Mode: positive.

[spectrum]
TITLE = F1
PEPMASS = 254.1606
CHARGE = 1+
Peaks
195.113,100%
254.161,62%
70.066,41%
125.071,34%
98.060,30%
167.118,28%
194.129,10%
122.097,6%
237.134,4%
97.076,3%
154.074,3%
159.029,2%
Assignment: Ion C11H20N5O2+, likely [M+H]+ of C11H19N5O2; structure open. Class: Carboxylic acids and derivatives. Retention time: 4.5 min.
Peak assignments: 254.161 C11H20N5O2+ (precursor); 237.134 C11H17N4O2+ (loss of NH3); 195.113 C10H15N2O2+ (loss of CH5N3); 194.129 C10H16N3O+ (loss of CH4N2O); 167.118 C9H15N2O+ (loss of C2H5N3O); 125.071 C6H9N2O+; 122.097 C8H12N+; 98.060 C5H8NO+; 70.066 C4H8N+
Possible structures for C11H19N5O2 [M+H]+ (probability): Verpacamide A, NC(N)=NCCCC1NC(=O)C2CCCN2C1=O, p=51%; not listed, p=49%

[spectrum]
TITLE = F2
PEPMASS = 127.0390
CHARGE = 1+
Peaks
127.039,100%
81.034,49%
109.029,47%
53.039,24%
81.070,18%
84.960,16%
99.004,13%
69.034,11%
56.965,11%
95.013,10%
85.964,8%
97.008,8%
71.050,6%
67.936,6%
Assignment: The ion is C6H7O3+. Retention time: 3.0 min.
Peak assignments: 127.039 C6H7O3+ (precursor); 109.029 C6H5O2+ (loss of H2O); 95.013 C5H3O2+ (loss of CH4O); 81.034 C5H5O+ (loss of CH2O2); 71.050 C4H7O+ (loss of C2O2); 69.034 C4H5O+ (loss of C2H2O2); 53.039 C4H5+ (loss of C2H2O3)

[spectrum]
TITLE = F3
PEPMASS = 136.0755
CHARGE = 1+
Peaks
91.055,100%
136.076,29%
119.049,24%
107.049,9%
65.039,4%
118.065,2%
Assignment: The ion is C8H10NO+. Possibly formed in the source. Retention time: 4.5 min.
Peak assignments: 136.076 C8H10NO+ (precursor); 119.049 C8H7O+ (loss of NH3); 107.049 C7H7O+ (loss of CH3N); 91.055 C7H7+ (loss of CH3NO)

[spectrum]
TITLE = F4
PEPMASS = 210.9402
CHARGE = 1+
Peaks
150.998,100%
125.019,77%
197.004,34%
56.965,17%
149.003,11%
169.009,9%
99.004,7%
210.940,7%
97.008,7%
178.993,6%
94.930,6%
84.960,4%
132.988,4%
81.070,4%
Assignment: No annotation. Retention time: 2.8 min.

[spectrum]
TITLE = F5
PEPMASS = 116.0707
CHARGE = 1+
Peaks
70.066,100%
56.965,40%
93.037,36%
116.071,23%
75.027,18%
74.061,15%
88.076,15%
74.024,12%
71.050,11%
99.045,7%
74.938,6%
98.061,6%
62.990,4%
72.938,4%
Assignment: Ion C5H10NO2+, likely [M+H]+ of C5H9NO2; structure open. Retention time: 4.1 min.
Peak assignments: 116.071 C5H10NO2+ (precursor); 99.045 C5H7O2+ (loss of NH3); 98.061 C5H8NO+ (loss of H2O); 88.076 C4H10NO+ (loss of CO); 74.061 C3H8NO+ (loss of C2H2O); 74.024 C2H4NO2+ (loss of C3H6); 71.050 C4H7O+ (loss of CH3NO); 70.066 C4H8N+ (loss of CH2O2)
Possible structures for C5H9NO2 [M+H]+ (probability): Allylglycine, C=CCC(N)C(=O)O, p=11%; Proline, O=C(O)C1CCCN1, p=8%; 3-amino-5-methyloxolan-2-one, CC1CC(N)C(=O)O1, p=4%; not listed, p=77%

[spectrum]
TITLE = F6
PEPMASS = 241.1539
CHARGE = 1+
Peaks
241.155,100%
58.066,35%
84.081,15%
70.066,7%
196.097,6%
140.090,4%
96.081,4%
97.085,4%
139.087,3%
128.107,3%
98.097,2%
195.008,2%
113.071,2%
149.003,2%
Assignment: The ion is C12H21N2O3+. Class: Carboxylic acids and derivatives. Retention time: 4.6 min.
Peak assignments: 241.155 C12H21N2O3+ (precursor); 196.097 C10H14NO3+ (loss of C2H7N); 139.087 C7H11N2O+; 128.107 C7H14NO+; 113.071 C5H9N2O+; 98.097 C6H12N+; 96.081 C6H10N+; 84.081 C5H10N+; 70.066 C4H8N+; 58.066 C3H8N+
Possible structures (probability): N,N-dimethyl-prolyl-proline, C[N+]1(C)CCCC1C(=O)N1CCCC1C(=O)O as [M]+, p=30%; CN(C)CCC=CC(=O)N1CCCC1C(=O)O as [M+H]+ (in silico), p=3%; not listed, p=67%

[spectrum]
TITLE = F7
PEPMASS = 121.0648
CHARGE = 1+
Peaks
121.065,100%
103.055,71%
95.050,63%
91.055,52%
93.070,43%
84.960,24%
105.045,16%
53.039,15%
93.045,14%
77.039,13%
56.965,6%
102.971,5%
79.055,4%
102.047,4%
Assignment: The ion is C8H9O+. Retention time: 4.5 min.
Peak assignments: 121.065 C8H9O+ (precursor); 103.055 C8H7+ (loss of H2O); 95.050 C6H7O+ (loss of C2H2); 93.070 C7H9+ (loss of CO); 91.055 C7H7+ (loss of CH2O); 79.055 C6H7+ (loss of C2H2O); 77.039 C6H5+ (loss of C2H4O); 53.039 C4H5+ (loss of C4H4O)

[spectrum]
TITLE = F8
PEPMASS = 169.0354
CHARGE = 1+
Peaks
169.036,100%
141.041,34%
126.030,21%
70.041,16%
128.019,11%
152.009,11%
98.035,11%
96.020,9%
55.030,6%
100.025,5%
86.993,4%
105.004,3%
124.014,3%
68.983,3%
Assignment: Formula C5H4N4O3, ion [M+H]+. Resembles Uric acid (O=c1[nH]c(=O)c2[nH]c(=O)[nH]c2[nH]1) but not peak for peak; possibly an isomer. (Organoheterocyclic compounds > Imidazopyrimidines). Retention time: 4.5 min.
Peak assignments: 169.036 C5H5N4O3+ (precursor); 141.041 C4H5N4O2+ (loss of CO); 126.030 C4H4N3O2+ (loss of HNCO); 124.014 C4H2N3O2+ (loss of CH3NO); 98.035 C3H4N3O+ (loss of C2HNO2); 96.020 C3H2N3O+ (loss of C2H3NO2); 55.030 C2H3N2+

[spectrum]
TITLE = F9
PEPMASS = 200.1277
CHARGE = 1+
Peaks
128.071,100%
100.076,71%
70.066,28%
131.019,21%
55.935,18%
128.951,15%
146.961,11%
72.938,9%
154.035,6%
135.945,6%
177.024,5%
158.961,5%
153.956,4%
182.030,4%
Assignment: Ion C10H18NO3+, likely [M+H]+ of C10H17NO3; structure open. Class: Carboxylic acids and derivatives. Retention time: 4.6 min.
Peak assignments: 128.071 C6H10NO2+ (loss of C4H8O); 100.076 C5H10NO+; 70.066 C4H8N+

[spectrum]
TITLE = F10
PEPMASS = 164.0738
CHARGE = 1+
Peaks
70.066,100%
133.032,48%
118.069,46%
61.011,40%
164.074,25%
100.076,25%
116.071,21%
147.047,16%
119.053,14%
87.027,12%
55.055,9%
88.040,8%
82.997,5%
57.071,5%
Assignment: The ion is C6H14NO2S+. Class: Carboxylic acids and derivatives. Retention time: 4.4 min.
Peak assignments: 164.074 C6H14NO2S+ (precursor); 147.047 C6H11O2S+ (loss of NH3); 133.032 C5H9O2S+ (loss of CH5N); 119.053 C5H11OS+ (loss of CH3NO); 118.069 C5H12NS+ (loss of CH2O2); 116.071 C5H10NO2+ (loss of CH4S); 100.076 C5H10NO+ (loss of CH4OS); 88.040 C3H6NO2+ (loss of C3H8S); 87.027 C4H7S+ (loss of C2H7NO2); 70.066 C4H8N+ (loss of C2H6O2S); 61.011 C2H5S+; 57.071 C4H9+; 55.055 C4H7+

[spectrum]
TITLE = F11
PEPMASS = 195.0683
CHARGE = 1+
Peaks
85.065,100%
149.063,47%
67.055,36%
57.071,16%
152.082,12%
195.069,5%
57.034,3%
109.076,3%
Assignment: Ion C7H15O4S+, likely [M+H]+ of C7H14O4S; structure open. Class: Hydroxy acids and derivatives. Retention time: 4.6 min.
Peak assignments: 195.069 C7H15O4S+ (precursor); 149.063 C6H13O2S+ (loss of CH2O2); 85.065 C5H9O+; 67.055 C5H7+; 57.071 C4H9+
Possible structures for C7H14O4S [M+H]+ (probability): CS(=O)CCCCC(O)C(=O)O (in silico), p=17%; not listed, p=83%

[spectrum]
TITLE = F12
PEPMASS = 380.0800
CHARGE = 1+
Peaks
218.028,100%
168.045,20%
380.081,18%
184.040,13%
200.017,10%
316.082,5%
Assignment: Ion C12H23NNaO7S2+, likely [M+Na]+ of C12H23NO7S2; structure open. Class: Organooxygen compounds. Retention time: 4.4 min.
Possible structures for C12H23NO7S2 [M+Na]+ (probability): CS(=O)CCCCC(=NO)SC1OC(CO)C(O)C(O)C1O, p=47%; not listed, p=53%

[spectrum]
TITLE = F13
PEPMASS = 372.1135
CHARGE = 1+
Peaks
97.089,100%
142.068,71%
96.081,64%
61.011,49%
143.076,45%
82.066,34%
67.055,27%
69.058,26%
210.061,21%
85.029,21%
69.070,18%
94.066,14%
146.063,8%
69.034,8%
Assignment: Ion C13H26NO7S2+, likely [M+H]+ of C13H25NO7S2; structure open. Class: Organooxygen compounds. Retention time: 4.5 min.
Peak assignments: 146.063 C6H12NOS+; 142.068 C7H12NS+; 96.081 C6H10N+; 94.066 C6H8N+; 85.029 C4H5O2+; 82.066 C5H8N+; 69.070 C5H9+; 69.034 C4H5O+; 67.055 C5H7+; 61.011 C2H5S+

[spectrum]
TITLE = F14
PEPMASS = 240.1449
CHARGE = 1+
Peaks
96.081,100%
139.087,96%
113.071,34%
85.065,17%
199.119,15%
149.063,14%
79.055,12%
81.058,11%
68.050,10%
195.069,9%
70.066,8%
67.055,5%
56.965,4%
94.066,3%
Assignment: The ion is C10H18N5O2+. Another ion of the same compound would help confirm this. Retention time: 4.6 min.
Peak assignments: 199.119 C8H15N4O2+ (loss of C2H3N); 139.087 C7H11N2O+; 113.071 C5H9N2O+; 96.081 C6H10N+; 85.065 C5H9O+; 79.055 C6H7+; 70.066 C4H8N+; 68.050 C4H6N+; 67.055 C5H7+

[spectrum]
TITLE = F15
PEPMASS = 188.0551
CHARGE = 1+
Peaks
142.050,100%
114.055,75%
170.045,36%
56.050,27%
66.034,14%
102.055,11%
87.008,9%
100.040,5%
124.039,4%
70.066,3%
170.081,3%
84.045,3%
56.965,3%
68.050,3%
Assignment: The ion is C7H10NO5+. Retention time: 4.6 min.
Peak assignments: 170.045 C7H8NO4+ (loss of H2O); 142.050 C6H8NO3+ (loss of CH2O2); 114.055 C5H8NO2+ (loss of C2H2O3); 102.055 C4H8NO2+ (loss of C3H2O3); 100.040 C4H6NO2+ (loss of C3H4O3); 87.008 C3H3O3+; 66.034 C4H4N+; 56.050 C3H6N+

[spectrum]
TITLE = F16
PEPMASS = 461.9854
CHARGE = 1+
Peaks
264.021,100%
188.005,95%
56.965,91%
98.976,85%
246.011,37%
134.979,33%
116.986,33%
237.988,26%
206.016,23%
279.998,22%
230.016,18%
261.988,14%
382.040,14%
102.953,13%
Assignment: Unassigned. Retention time: 3.9 min.

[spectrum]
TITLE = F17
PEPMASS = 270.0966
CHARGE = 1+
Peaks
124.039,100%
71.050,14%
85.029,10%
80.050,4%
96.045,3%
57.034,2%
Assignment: The ion is C12H16NO6+. Retention time: 4.4 min.
Peak assignments: 124.039 C6H6NO2+; 85.029 C4H5O2+; 80.050 C5H6N+; 71.050 C4H7O+
Possible structures for C12H15NO6 [M+H]+ (probability): CC1OC([n+]2cccc(C(=O)[O-])c2)C(O)C(O)C1O (in silico), p=14%; CC1OC(OC(=O)c2cccnc2)C(O)C(O)C1O, p=7%; not listed, p=79%

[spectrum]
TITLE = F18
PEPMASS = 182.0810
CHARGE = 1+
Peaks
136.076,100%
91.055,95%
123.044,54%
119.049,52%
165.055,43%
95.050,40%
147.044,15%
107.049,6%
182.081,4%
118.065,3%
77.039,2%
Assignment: Neutral formula C9H11NO3 ([M+H]+); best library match Tyrosine, SMILES NC(Cc1ccc(O)cc1)C(=O)O. Stereochemistry is not determined. Retention time: 4.5 min.
Peak assignments: 182.081 C9H12NO3+ (precursor); 165.055 C9H9O3+ (loss of NH3); 147.044 C9H7O2+ (loss of H2O + NH3); 136.076 C8H10NO+ tyrosine immonium; 123.044 C7H7O2+ (loss of C2H5NO); 119.049 C8H7O+ (loss of CH5NO2); 118.065 C8H8N+ (loss of CH2O2 + H2O); 107.049 C7H7O+ hydroxybenzyl; 95.050 C6H7O+ (piece *c1ccc(O)cc1); 91.055 C7H7+ benzyl/tropylium; 77.039 C6H5+ phenyl

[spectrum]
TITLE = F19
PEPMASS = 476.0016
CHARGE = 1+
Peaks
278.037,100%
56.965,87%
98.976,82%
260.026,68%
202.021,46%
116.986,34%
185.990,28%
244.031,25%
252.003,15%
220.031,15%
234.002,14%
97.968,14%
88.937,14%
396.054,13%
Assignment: Not annotated. Retention time: 4.3 min.

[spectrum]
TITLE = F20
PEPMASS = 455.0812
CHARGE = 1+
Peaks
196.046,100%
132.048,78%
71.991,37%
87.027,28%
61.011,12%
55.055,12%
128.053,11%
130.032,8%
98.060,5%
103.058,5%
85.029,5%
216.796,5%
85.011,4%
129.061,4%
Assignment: [M+NH4]+ of Glucoraphanin (C12H23NO10S3); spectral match. CS(=O)CCCCC(=NOS(=O)(=O)O)SC1OC(CO)C(O)C(O)C1O Stereochemistry is not determined. Belongs to Organooxygen compounds. Retention time: 4.4 min.
Peak assignments: 132.048 C5H10NOS+; 130.032 C5H8NOS+; 128.053 C6H10NS+; 103.058 C5H11S+; 98.060 C5H8NO+; 87.027 C4H7S+; 85.029 C4H5O2+; 85.011 C4H5S+; 71.991 C2H2NS+; 61.011 C2H5S+; 55.055 C4H7+

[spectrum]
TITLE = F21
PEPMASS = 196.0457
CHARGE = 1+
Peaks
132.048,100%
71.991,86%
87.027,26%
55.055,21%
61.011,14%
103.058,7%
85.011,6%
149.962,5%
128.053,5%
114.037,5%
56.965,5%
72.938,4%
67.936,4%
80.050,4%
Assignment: Ion C6H14NO2S2+, likely [M+H]+ of C6H13NO2S2; structure open. Retention time: 3.9 min.
Peak assignments: 132.048 C5H10NOS+ (loss of CH4OS); 128.053 C6H10NS+ (loss of H4O2S); 114.037 C5H8NS+ (loss of CH6O2S); 103.058 C5H11S+ (loss of CH3NO2S); 87.027 C4H7S+; 85.011 C4H5S+; 80.050 C5H6N+; 71.991 C2H2NS+; 61.011 C2H5S+; 55.055 C4H7+

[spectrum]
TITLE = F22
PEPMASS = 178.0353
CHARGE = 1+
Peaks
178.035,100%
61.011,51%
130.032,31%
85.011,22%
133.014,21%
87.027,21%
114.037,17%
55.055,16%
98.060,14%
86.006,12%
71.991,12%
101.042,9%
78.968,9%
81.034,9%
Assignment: The ion is C6H12NOS2+. Retention time: 4.5 min.
Peak assignments: 178.035 C6H12NOS2+ (precursor); 133.014 C5H9S2+ (loss of CH3NO); 130.032 C5H8NOS+ (loss of CH4S); 114.037 C5H8NS+ (loss of CH4OS); 101.042 C5H9S+ (loss of CH3NOS); 98.060 C5H8NO+ (loss of CH4S2); 87.027 C4H7S+ (loss of C2H5NOS); 86.006 C3H4NS+ (loss of C3H8OS); 85.011 C4H5S+ (loss of C2H7NOS); 81.034 C5H5O+ (loss of CH7NS2); 78.968 CH3S2+ (loss of C5H9NO); 71.991 C2H2NS+; 61.011 C2H5S+; 55.055 C4H7+
Possible structures for C6H11NOS2 [M+H]+ (probability): sulforaphane, C[S+]([O-])CCCCN=C=S, p=12%; not listed, p=88%

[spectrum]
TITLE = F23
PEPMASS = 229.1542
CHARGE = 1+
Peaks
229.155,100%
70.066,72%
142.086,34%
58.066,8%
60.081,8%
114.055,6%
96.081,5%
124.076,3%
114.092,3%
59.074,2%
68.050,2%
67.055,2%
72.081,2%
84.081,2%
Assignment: The ion is C11H21N2O3+. Class: Carboxylic acids and derivatives. Retention time: 4.5 min.
Peak assignments: 229.155 C11H21N2O3+ (precursor); 142.086 C7H12NO2+ (loss of C4H9NO); 124.076 C7H10NO+; 114.092 C6H12NO+; 114.055 C5H8NO2+; 96.081 C6H10N+; 70.066 C4H8N+; 60.081 C3H10N+; 58.066 C3H8N+
Possible structures for C11H20N2O3 [M]+ (probability): Tmap, CC(C(=O)N1CCCC1C(=O)[O-])[N+](C)(C)C, p=30%; not listed, p=70%

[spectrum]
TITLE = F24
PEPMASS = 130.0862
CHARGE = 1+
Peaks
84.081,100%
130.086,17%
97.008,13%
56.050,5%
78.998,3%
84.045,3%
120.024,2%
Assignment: Ion C6H12NO2+, likely [M+H]+ of C6H11NO2; structure open. Class: Carboxylic acids and derivatives. Retention time: 3.0 min.
Peak assignments: 130.086 C6H12NO2+ (precursor); 84.081 C5H10N+ (loss of CH2O2); 56.050 C3H6N+ (loss of C3H6O2)
Possible structures for C6H11NO2 [M+H]+ (probability): Pipecolic acid, O=C(O)C1CCCCN1, p=47%; N-Methyl-L-proline, CN1CCCC1C(=O)O, p=4%; not listed, p=49%

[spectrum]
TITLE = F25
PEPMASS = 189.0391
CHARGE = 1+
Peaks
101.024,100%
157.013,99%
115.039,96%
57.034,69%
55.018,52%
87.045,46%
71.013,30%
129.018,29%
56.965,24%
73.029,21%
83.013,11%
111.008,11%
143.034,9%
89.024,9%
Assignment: The ion is C7H9O6+. Retention time: 3.0 min.
Peak assignments: 157.013 C6H5O5+ (loss of CH4O); 143.034 C6H7O4+ (loss of CH2O2); 129.018 C5H5O4+ (loss of C2H4O2); 115.039 C5H7O3+ (loss of C2H2O3); 111.008 C5H3O3+ (loss of C2H6O3); 101.024 C4H5O3+ (loss of C3H4O3); 89.024 C3H5O3+; 87.045 C4H7O2+; 83.013 C4H3O2+; 73.029 C3H5O2+; 71.013 C3H3O2+; 57.034 C3H5O+; 55.018 C3H3O+

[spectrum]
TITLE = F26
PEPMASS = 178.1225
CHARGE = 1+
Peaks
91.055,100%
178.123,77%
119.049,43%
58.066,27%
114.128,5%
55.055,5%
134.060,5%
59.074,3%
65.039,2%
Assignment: The ion is C11H16NO+. Retention time: 4.6 min.
Peak assignments: 178.123 C11H16NO+ (precursor); 134.060 C8H8NO+ (loss of C3H8); 119.049 C8H7O+ (loss of C3H9N); 91.055 C7H7+ (loss of C4H9NO); 58.066 C3H8N+; 55.055 C4H7+
Possible structures for C11H16NO [M]+ (probability): trimethyl-(2-oxo-1-phenylethyl)azanium, C[N+](C)(C)C(C=O)c1ccccc1, p=9%; (4-formylphenyl)methyl-trimethylazanium, C[N+](C)(C)Cc1ccc(C=O)cc1, p=9%; trimethyl(phenacyl)azanium, C[N+](C)(C)CC(=O)c1ccccc1, p=7%; not listed, p=75%

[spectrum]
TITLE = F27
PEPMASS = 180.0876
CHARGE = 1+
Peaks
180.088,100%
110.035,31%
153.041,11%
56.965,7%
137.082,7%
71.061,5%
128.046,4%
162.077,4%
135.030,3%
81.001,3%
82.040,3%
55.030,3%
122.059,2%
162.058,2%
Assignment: Ion C7H10N5O+, likely [M+H]+ of C7H9N5O; structure open. Class: Imidazopyrimidines. Retention time: 4.6 min.
Peak assignments: 180.088 C7H10N5O+ (precursor); 162.077 C7H8N5+ (loss of H2O); 137.082 C6H9N4+ (loss of HNCO); 135.030 C5H3N4O+ (loss of C2H7N); 110.035 C4H4N3O+ (loss of C3H6N2); 82.040 C3H4N3+ (loss of C4H6N2O); 71.061 C3H7N2+; 55.030 C2H3N2+
Possible structures for C7H9N5O [M+H]+ (probability): CN(C)c1nc2nc[nH]c2c(=O)[nH]1, p=51%; not listed, p=49%

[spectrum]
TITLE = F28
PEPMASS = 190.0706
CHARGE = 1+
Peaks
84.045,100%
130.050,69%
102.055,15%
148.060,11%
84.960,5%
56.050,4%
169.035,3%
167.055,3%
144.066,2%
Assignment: Putatively N-acetyl-dl-glutamic acid (C7H11NO5, [M+H]+): CC(=O)NC(CCC(=O)O)C(=O)O. Class: Carboxylic acids and derivatives. Retention time: 4.5 min.
Peak assignments: 148.060 C5H10NO4+ (loss of C2H2O); 144.066 C6H10NO3+ (loss of CH2O2); 130.050 C5H8NO3+ (piece *CC(NC(C)=O)C(=O)O); 102.055 C4H8NO2+ (loss of C3H4O3); 84.045 C4H6NO+; 56.050 C3H6N+

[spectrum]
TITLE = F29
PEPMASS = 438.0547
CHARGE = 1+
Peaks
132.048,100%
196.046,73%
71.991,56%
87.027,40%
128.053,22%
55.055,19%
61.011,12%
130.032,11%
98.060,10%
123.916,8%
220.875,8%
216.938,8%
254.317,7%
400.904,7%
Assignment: Formula C12H23NO10S3, ion [M+H]+. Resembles Glucoraphanin (CS(=O)CCCCC(=NOS(=O)(=O)O)SC1OC(CO)C(O)C(O)C1O) but not peak for peak; possibly an isomer. Retention time: 4.2 min.
Peak assignments: 132.048 C5H10NOS+; 130.032 C5H8NOS+; 128.053 C6H10NS+; 98.060 C5H8NO+; 87.027 C4H7S+; 71.991 C2H2NS+; 61.011 C2H5S+; 55.055 C4H7+

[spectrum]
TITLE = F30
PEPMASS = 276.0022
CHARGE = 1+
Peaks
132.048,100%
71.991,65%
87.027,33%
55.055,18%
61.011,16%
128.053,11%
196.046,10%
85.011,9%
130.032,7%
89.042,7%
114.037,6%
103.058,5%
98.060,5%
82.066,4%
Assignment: Ion C6H14NO5S3+, likely [M+H]+ of C6H13NO5S3; structure open. Retention time: 4.4 min.
Peak assignments: 196.046 C6H14NO2S2+ (loss of SO3); 132.048 C5H10NOS+; 130.032 C5H8NOS+; 128.053 C6H10NS+; 114.037 C5H8NS+; 103.058 C5H11S+; 98.060 C5H8NO+; 89.042 C4H9S+; 87.027 C4H7S+; 85.011 C4H5S+; 82.066 C5H8N+; 71.991 C2H2NS+; 61.011 C2H5S+; 55.055 C4H7+
Possible structures for C6H13NO5S3 [M+H]+ (probability): (5-methylsulfinylpentanethioylamino) hydrogen sulfate, CS(=O)CCCCC(S)=NOS(=O)(=O)O, p=34%; not listed, p=66%

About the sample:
Source: Arabidopsis thaliana
Instrument: Q Exactive
Material: leaves
Time: 3 h after wounding
Setting: far-red enriched light
Extract: methanol-water (1:1)
Method: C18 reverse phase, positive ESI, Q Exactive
Treatment: wounding
Genotype: sulfotransferase 2a mutant
Dataset: Athaliana WT mutant 0-6h positive mode
Accession: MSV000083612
